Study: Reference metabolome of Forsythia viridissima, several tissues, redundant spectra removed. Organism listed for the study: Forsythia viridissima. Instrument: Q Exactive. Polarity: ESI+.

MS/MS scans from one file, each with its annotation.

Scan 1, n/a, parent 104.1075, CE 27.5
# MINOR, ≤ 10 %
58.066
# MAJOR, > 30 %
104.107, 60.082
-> Choline, C[N+](C)(C)CCO; C5H14NO, [M]+. No standard was run. Class: Organonitrogen compounds.
Fragment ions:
58.066 C3H8N+ dimethyliminium
60.082 C3H10N+ protonated trimethylamine
104.107 precursor
Chance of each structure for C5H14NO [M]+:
Choline, C[N+](C)(C)CCO 93%
none of these 7%

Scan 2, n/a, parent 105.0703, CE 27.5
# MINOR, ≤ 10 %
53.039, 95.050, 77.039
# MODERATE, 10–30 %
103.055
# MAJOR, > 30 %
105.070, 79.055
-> Composition C8H9+; not identified further.
Fragment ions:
53.039 C4H5+ loss of C4H4
77.039 C6H5+ loss of C2H4
79.055 C6H7+ loss of C2H2
105.070 precursor

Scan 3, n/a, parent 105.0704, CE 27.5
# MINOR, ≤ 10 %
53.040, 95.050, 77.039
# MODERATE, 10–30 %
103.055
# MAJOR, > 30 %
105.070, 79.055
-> Composition C8H9+; not identified further.
Fragment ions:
53.040 C4H5+ loss of C4H4
77.039 C6H5+ loss of C2H4
79.055 C6H7+ loss of C2H2
105.070 precursor

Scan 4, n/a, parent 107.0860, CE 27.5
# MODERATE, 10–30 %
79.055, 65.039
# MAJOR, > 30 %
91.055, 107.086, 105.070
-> Composition C8H11+; not identified further.
Fragment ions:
65.039 C5H5+ loss of C3H6
79.055 C6H7+ loss of C2H4
91.055 C7H7+ loss of CH4
107.086 precursor
Chance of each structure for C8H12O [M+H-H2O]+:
2,5-dimethylcyclohexa-2,4-dien-1-ol, CC1=CC=C(C)C(O)C1 7%
1,5-dimethylcyclohexa-2,4-dien-1-ol, CC1=CC=CC(C)(O)C1 6%
1,4-dimethylcyclohexa-2,4-dien-1-ol, CC1=CCC(C)(O)C=C1 5%
none of these 82%

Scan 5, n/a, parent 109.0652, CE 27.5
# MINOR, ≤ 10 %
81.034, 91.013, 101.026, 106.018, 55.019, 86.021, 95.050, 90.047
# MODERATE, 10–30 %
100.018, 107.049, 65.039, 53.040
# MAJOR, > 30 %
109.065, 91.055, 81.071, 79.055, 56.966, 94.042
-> Composition C7H9O+; not identified further.
Fragment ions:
53.040 C4H5+ loss of C3H4O
55.019 C3H3O+ loss of C4H6
65.039 C5H5+ loss of C2H4O
79.055 C6H7+ loss of CH2O
81.034 C5H5O+ loss of C2H4
81.071 C6H9+ loss of CO
91.055 C7H7+ loss of H2O
94.042 C6H6O+•
95.050 C6H7O+ loss of CH2
109.065 precursor

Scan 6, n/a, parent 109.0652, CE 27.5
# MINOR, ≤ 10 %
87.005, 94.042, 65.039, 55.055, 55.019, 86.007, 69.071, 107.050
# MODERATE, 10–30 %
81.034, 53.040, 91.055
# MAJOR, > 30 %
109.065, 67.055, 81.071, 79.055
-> Likely formula C7H8O ([M+H]+, ion C7H9O+).
Fragment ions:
53.040 C4H5+ loss of C3H4O
55.019 C3H3O+ loss of C4H6
55.055 C4H7+ loss of C3H2O
65.039 C5H5+ loss of C2H4O
67.055 C5H7+ loss of C2H2O
79.055 C6H7+ loss of CH2O
81.034 C5H5O+ loss of C2H4
81.071 C6H9+ loss of CO
91.055 C7H7+ loss of H2O
94.042 C6H6O+•
109.065 precursor

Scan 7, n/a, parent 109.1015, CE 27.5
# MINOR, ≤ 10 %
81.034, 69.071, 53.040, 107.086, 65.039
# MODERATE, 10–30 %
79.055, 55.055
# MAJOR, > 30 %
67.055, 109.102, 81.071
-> Composition C8H13+; not identified further.
Fragment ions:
53.040 C4H5+ loss of C4H8
55.055 C4H7+ loss of C4H6
65.039 C5H5+ loss of C3H8
67.055 C5H7+ loss of C3H6
69.071 C5H9+ loss of C3H4
79.055 C6H7+ loss of C2H6
81.071 C6H9+ loss of C2H4
109.102 precursor

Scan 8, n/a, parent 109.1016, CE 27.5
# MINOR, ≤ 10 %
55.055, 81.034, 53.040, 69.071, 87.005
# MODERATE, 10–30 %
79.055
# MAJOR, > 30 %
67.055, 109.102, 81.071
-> Composition C8H13+; not identified further.
Fragment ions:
53.040 C4H5+ loss of C4H8
55.055 C4H7+ loss of C4H6
67.055 C5H7+ loss of C3H6
69.071 C5H9+ loss of C3H4
79.055 C6H7+ loss of C2H6
81.071 C6H9+ loss of C2H4
109.102 precursor

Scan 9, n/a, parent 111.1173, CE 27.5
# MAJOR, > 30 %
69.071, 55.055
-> Composition C8H15+; not identified further.
Fragment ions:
55.055 C4H7+ loss of C4H8
69.071 C5H9+ loss of C3H6

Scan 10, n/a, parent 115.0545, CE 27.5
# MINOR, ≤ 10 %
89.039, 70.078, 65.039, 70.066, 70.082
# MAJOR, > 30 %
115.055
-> Unassigned.

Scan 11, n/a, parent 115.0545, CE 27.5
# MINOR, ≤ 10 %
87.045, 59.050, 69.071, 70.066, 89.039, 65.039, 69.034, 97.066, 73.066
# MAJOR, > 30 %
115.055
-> No confident match or formula.

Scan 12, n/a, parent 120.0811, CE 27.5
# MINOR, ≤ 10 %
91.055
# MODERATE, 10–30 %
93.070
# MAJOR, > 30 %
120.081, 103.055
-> Composition C8H10N+; not identified further.
Fragment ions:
91.055 C7H7+ loss of CH3N
93.070 C7H9+ loss of HCN
103.055 C8H7+ loss of NH3
120.081 precursor

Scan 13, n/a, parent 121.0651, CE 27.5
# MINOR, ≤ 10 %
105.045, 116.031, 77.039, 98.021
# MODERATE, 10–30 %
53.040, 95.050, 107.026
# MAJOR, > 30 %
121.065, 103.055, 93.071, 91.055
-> Composition C8H9O+; not identified further.
Fragment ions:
53.040 C4H5+ loss of C4H4O
77.039 C6H5+ loss of C2H4O
91.055 C7H7+ loss of CH2O
93.071 C7H9+ loss of CO
95.050 C6H7O+ loss of C2H2
103.055 C8H7+ loss of H2O
121.065 precursor

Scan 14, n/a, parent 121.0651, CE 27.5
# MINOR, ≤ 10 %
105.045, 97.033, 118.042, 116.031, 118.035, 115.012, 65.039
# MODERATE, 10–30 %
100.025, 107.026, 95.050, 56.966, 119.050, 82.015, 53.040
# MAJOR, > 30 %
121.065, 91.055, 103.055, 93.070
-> Composition C8H9O+; not identified further.
Fragment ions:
53.040 C4H5+ loss of C4H4O
65.039 C5H5+ loss of C3H4O
91.055 C7H7+ loss of CH2O
93.070 C7H9+ loss of CO
95.050 C6H7O+ loss of C2H2
103.055 C8H7+ loss of H2O
121.065 precursor

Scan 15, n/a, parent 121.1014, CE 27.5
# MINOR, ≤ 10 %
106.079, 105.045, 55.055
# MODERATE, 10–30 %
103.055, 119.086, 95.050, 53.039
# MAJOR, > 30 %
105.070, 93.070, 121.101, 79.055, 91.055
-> Composition C9H13+; not identified further.
Fragment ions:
53.039 C4H5+ loss of C5H8
55.055 C4H7+ loss of C5H6
79.055 C6H7+ loss of C3H6
91.055 C7H7+ loss of C2H6
93.070 C7H9+ loss of C2H4
105.070 C8H9+ loss of CH4
121.101 precursor
Chance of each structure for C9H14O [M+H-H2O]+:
cyclonona-2,6-dien-1-ol, OC1C=CCCC=CCC1 6%
nona-3,5,7-trien-2-ol, CC=CC=CC=CC(C)O 3%
none of these 91%

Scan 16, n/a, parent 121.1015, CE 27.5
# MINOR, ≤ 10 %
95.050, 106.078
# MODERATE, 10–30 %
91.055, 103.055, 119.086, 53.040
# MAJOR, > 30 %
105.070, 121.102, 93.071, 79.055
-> Composition C9H13+; not identified further. Class: Benzene and substituted derivatives.
Fragment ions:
53.040 C4H5+ loss of C5H8
79.055 C6H7+ loss of C3H6
91.055 C7H7+ loss of C2H6
93.071 C7H9+ loss of C2H4
105.070 C8H9+ loss of CH4
121.102 precursor

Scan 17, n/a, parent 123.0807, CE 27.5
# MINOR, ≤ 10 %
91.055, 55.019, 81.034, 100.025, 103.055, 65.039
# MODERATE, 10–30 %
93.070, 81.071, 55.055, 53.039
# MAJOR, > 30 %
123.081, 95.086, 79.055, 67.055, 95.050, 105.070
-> Composition C8H11O+; not identified further.
Fragment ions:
53.039 C4H5+ loss of C4H6O
55.019 C3H3O+ loss of C5H8
55.055 C4H7+ loss of C4H4O
65.039 C5H5+ loss of C3H6O
67.055 C5H7+ loss of C3H4O
79.055 C6H7+ loss of C2H4O
81.034 C5H5O+ loss of C3H6
81.071 C6H9+ loss of C2H2O
91.055 C7H7+ loss of CH4O
93.070 C7H9+ loss of CH2O
95.050 C6H7O+ loss of C2H4
95.086 C7H11+ loss of CO
105.070 C8H9+ loss of H2O
123.081 precursor

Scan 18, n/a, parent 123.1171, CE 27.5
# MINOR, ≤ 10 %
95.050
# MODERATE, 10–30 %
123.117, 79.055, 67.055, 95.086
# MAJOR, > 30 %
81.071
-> Composition C9H15+; not identified further.
Fragment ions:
67.055 C5H7+ loss of C4H8
79.055 C6H7+ loss of C3H8
81.071 C6H9+ loss of C3H6
95.086 C7H11+ loss of C2H4
123.117 precursor

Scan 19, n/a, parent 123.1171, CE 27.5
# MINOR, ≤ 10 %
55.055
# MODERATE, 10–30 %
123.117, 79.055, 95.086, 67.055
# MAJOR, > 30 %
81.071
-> Composition C9H15+; not identified further.
Fragment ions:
55.055 C4H7+ loss of C5H8
67.055 C5H7+ loss of C4H8
79.055 C6H7+ loss of C3H8
81.071 C6H9+ loss of C3H6
95.086 C7H11+ loss of C2H4
123.117 precursor

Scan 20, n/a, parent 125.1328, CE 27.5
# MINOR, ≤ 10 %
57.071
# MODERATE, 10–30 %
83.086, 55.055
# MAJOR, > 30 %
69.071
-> Composition C9H17+; not identified further.
Fragment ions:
55.055 C4H7+ loss of C5H10
57.071 C4H9+ loss of C5H8
69.071 C5H9+ loss of C4H8
83.086 C6H11+ loss of C3H6

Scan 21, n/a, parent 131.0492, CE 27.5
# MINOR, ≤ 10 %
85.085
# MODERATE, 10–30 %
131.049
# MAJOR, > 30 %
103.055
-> Composition C9H7O+; not identified further.
Fragment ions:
103.055 C8H7+ loss of CO
131.049 precursor
Chance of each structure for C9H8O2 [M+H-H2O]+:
Cinnamic acid, O=C(O)C=Cc1ccccc1 30%
none of these 70%

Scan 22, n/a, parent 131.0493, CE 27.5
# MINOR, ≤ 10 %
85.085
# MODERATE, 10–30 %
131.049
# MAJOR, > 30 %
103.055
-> Composition C9H7O+; not identified further.
Fragment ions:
103.055 C8H7+ loss of CO
131.049 precursor
Chance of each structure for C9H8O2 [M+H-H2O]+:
Cinnamic acid, O=C(O)C=Cc1ccccc1 30%
none of these 70%

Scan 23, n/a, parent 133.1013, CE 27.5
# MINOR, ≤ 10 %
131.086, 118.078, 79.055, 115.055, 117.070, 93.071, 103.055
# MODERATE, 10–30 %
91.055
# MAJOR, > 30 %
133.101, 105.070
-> Composition C10H13+; not identified further.
Fragment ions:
79.055 C6H7+ loss of C4H6
91.055 C7H7+ loss of C3H6
93.071 C7H9+ loss of C3H4
103.055 C8H7+ loss of C2H6
105.070 C8H9+ loss of C2H4
117.070 C9H9+ loss of CH4
118.078 C9H10+•
133.101 precursor

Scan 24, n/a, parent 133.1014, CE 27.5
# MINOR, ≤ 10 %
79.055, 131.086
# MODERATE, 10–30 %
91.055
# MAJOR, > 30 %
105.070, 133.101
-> Composition C10H13+; not identified further.
Fragment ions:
79.055 C6H7+ loss of C4H6
91.055 C7H7+ loss of C3H6
105.070 C8H9+ loss of C2H4
133.101 precursor

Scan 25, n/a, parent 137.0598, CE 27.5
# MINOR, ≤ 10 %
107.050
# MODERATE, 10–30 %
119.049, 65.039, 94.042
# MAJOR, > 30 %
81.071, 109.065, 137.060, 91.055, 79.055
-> Composition C8H9O2+; not identified further.
Fragment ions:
65.039 C5H5+ loss of C3H4O2
79.055 C6H7+ loss of C2H2O2
81.071 C6H9+ loss of C2O2
91.055 C7H7+ loss of CH2O2
94.042 C6H6O+•
107.050 C7H7O+ loss of CH2O
109.065 C7H9O+ loss of CO
119.049 C8H7O+ loss of H2O
137.060 precursor

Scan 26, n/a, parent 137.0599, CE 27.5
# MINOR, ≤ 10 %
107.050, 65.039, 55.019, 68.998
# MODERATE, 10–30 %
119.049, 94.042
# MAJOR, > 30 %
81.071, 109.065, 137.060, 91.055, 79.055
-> Composition C8H9O2+; not identified further.
Fragment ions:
55.019 C3H3O+ loss of C5H6O
65.039 C5H5+ loss of C3H4O2
68.998 C3HO2+ loss of C5H8
79.055 C6H7+ loss of C2H2O2
81.071 C6H9+ loss of C2O2
91.055 C7H7+ loss of CH2O2
94.042 C6H6O+•
107.050 C7H7O+ loss of CH2O
109.065 C7H9O+ loss of CO
119.049 C8H7O+ loss of H2O
137.060 precursor

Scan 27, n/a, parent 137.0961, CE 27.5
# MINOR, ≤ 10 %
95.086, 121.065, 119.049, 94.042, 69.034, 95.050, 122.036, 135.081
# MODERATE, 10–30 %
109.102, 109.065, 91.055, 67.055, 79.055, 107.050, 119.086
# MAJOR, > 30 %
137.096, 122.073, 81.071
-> Composition C9H13O+; not identified further.
Fragment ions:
67.055 C5H7+ loss of C4H6O
69.034 C4H5O+ loss of C5H8
79.055 C6H7+ loss of C3H6O
81.071 C6H9+ loss of C3H4O
91.055 C7H7+ loss of C2H6O
95.050 C6H7O+ loss of C3H6
95.086 C7H11+ loss of C2H2O
107.050 C7H7O+ loss of C2H6
109.065 C7H9O+ loss of C2H4
109.102 C8H13+ loss of CO
119.086 C9H11+ loss of H2O
121.065 C8H9O+ loss of CH4
122.073 C8H10O+•
137.096 precursor

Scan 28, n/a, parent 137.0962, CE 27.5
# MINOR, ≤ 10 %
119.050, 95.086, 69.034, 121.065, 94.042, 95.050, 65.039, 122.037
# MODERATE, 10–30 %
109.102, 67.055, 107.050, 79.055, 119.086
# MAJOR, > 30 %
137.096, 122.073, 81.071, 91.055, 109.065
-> Composition C9H13O+; not identified further.
Fragment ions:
65.039 C5H5+ loss of C4H8O
67.055 C5H7+ loss of C4H6O
69.034 C4H5O+ loss of C5H8
79.055 C6H7+ loss of C3H6O
81.071 C6H9+ loss of C3H4O
91.055 C7H7+ loss of C2H6O
95.050 C6H7O+ loss of C3H6
95.086 C7H11+ loss of C2H2O
107.050 C7H7O+ loss of C2H6
109.065 C7H9O+ loss of C2H4
109.102 C8H13+ loss of CO
119.086 C9H11+ loss of H2O
121.065 C8H9O+ loss of CH4
122.073 C8H10O+•
137.096 precursor

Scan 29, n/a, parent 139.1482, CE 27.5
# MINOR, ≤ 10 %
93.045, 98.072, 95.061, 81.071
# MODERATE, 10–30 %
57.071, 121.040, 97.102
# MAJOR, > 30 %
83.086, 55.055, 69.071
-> Composition C10H19+; not identified further.
Fragment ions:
55.055 C4H7+ loss of C6H12
57.071 C4H9+ loss of C6H10
69.071 C5H9+ loss of C5H10
81.071 C6H9+ loss of C4H10
83.086 C6H11+ loss of C4H8
97.102 C7H13+ loss of C3H6
